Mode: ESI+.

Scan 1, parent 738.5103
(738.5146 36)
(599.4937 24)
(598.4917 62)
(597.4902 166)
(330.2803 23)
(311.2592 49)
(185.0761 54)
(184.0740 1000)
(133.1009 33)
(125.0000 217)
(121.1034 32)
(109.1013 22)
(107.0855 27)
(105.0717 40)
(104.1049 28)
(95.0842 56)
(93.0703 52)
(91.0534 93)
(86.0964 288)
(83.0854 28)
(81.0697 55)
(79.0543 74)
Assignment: The ion is C41H73NO8P+. Class: Glycerophospholipids. Confidence 0.98. Observed at 315 s.

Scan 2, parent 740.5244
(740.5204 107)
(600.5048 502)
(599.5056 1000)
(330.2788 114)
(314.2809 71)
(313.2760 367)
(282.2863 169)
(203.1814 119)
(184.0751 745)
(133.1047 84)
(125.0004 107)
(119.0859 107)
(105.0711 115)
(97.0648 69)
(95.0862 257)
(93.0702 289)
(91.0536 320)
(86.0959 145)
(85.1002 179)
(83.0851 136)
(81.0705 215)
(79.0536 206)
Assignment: The ion is C41H75NO8P+. Class: Glycerophospholipids. Confidence 1.00. Observed at 338 s.

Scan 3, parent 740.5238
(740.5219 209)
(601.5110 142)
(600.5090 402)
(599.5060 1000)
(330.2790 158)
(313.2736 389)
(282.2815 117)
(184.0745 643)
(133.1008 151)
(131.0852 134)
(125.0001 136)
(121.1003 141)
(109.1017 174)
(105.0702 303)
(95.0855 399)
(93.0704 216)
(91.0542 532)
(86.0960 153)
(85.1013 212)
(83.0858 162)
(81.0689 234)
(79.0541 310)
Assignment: The ion is C41H75NO8P+. Confidence 1.00. Observed at 339 s.

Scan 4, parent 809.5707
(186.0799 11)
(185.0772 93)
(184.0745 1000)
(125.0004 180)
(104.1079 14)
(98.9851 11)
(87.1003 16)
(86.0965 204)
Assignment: Unknown. Observed at 311 s.

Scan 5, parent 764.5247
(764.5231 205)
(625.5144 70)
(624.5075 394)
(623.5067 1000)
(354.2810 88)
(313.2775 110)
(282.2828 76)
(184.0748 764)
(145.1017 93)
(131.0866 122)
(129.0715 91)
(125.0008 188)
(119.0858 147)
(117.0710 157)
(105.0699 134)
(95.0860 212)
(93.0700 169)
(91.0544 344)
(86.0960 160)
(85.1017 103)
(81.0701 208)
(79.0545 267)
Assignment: The ion is C43H75NO8P+. Class: Glycerophospholipids. Confidence 1.00. Observed at 327 s.

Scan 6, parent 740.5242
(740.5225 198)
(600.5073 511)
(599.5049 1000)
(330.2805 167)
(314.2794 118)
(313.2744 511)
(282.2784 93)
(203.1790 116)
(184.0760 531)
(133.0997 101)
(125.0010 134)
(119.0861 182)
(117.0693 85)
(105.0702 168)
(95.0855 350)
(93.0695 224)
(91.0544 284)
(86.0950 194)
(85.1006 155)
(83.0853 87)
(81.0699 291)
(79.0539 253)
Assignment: The ion is C41H75NO8P+. Class: Glycerophospholipids. Confidence 1.00. Observed at 340 s.

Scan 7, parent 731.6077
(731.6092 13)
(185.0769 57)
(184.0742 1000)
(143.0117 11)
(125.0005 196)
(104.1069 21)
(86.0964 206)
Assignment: [M+H]+ of SM 36:1;O2, C41H83N2O6P (rule-based lipid annotation). Only the total of carbons and double bonds is known. Observed at 339 s.

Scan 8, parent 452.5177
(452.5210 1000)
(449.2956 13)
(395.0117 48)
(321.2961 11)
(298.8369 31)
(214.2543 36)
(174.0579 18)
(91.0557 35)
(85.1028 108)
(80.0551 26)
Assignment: Unassigned. Observed at 341 s.

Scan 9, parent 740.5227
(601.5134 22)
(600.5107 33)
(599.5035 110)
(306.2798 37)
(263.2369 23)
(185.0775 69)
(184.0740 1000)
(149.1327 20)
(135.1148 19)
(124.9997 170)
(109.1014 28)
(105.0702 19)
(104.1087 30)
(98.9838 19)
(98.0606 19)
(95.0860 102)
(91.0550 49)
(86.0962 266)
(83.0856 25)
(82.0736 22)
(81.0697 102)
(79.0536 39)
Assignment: The ion is C41H75NO8P+. Class: Glycerophospholipids. Confidence 1.00. Observed at 322 s.

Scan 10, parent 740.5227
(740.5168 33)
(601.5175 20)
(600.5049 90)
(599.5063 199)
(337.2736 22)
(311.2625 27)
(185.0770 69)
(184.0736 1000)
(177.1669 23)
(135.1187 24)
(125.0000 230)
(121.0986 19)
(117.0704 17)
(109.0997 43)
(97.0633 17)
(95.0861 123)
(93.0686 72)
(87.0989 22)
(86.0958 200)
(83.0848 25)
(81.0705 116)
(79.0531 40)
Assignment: The ion is C41H75NO8P+. Class: Glycerophospholipids. Confidence 1.00. Observed at 324 s.

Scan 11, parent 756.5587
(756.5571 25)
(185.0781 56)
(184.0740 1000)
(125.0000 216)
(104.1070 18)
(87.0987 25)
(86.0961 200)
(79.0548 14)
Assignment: Fragments are those of a phosphatidylcholine. Mass fits PC 34:3, C42H78NO8P, as [M+H]+. Observed at 327 s.

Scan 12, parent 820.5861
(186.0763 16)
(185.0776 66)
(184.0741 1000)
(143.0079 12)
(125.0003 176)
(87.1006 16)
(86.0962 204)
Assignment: The ion is C47H83NO8P+. Class: Glycerophospholipids. Confidence 0.99. Observed at 335 s.

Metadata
Species: Mus musculus
Instrument: maXis
Sample: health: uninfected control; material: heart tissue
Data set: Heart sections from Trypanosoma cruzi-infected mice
